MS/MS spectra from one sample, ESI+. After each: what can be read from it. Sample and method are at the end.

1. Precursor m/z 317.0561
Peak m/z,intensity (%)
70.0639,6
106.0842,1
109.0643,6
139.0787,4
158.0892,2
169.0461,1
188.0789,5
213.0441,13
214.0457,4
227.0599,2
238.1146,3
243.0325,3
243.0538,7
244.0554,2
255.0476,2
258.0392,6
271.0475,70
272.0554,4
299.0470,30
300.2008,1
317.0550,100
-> Unassigned. It comes off at 46.0 min.

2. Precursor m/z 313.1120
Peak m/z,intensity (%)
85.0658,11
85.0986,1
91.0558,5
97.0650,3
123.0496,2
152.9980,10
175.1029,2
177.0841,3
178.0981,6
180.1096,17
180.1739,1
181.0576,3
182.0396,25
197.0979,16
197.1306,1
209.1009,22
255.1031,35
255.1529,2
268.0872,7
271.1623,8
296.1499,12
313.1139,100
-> Not annotated. It comes off at 45.6 min.

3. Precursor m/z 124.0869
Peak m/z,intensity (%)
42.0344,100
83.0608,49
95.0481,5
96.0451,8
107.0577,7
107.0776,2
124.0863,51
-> Composition C6H10N3+; not identified further. Estimated probability 0.98. It comes off at 45.9 min.
Peak formulas, by exact mass: 42.0344: C2H4N+; 83.0608: C4H7N2+; 124.0863: precursor

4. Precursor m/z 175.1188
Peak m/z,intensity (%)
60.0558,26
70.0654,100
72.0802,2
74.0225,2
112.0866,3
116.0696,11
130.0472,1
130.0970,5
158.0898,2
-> Putatively Arginine (C6H14N4O2, [M+H]+): NC(CCCNC(=N)N)C(=O)O. (Organic acids and derivatives > Carboxylic acids and derivatives). It comes off at 45.5 min.
Peak formulas, by exact mass: 70.0654: C4H8N+; 72.0802: C4H10N+; 112.0866: C5H10N3+; 130.0970: C5H12N3O+

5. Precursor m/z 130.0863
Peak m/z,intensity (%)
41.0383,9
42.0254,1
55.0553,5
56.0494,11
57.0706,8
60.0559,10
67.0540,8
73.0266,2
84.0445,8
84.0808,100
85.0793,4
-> Composition C6H12NO2+; not identified further. Likely class: Carboxylic acids and derivatives. Estimated probability 1.00. It comes off at 45.9 min.
Peak formulas, by exact mass: 41.0383: C3H5+; 56.0494: C3H6N+; 57.0706: C4H9+; 67.0540: C5H7+; 84.0445: C4H6NO+; 84.0808: C5H10N+

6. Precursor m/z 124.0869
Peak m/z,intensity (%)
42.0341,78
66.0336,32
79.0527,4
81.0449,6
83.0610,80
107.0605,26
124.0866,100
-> Composition C6H10N3+; not identified further. Estimated probability 1.00. It comes off at 46.0 min.
Peak formulas, by exact mass: 42.0341: C2H4N+; 66.0336: C4H4N+; 81.0449: C4H5N2+; 83.0610: C4H7N2+; 107.0605: C6H7N2+; 124.0866: precursor

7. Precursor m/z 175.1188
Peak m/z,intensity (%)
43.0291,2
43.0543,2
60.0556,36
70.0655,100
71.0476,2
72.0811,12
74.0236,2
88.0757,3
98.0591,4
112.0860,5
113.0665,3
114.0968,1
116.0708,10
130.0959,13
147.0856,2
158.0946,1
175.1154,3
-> [M+H]+, C6H14N4O2, N=C(N)NCCCC(N)C(=O)O, Arginine [level 2]. (Organic acids and derivatives > Carboxylic acids and derivatives). It comes off at 45.5 min.
Peak formulas, by exact mass: 70.0655: C4H8N+; 72.0811: C4H10N+; 88.0757: C4H10NO+; 98.0591: C5H8NO+; 112.0860: C5H10N3+; 116.0708: C5H10NO2+ (piece *CCCC(N)C(=O)O)

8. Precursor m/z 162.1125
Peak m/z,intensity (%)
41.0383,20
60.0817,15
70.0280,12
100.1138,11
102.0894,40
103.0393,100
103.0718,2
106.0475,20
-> Composition C7H16NO3+; not identified further. Estimated probability 1.00. It comes off at 45.7 min.
Peak formulas, by exact mass: 41.0383: C3H5+; 60.0817: C3H10N+; 70.0280: C3H4NO+; 103.0393: C4H7O3+

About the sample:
Species: Homo sapiens
Instrument: 6545 Q-TOF LC/MS
Dose: 15 uL injection
Data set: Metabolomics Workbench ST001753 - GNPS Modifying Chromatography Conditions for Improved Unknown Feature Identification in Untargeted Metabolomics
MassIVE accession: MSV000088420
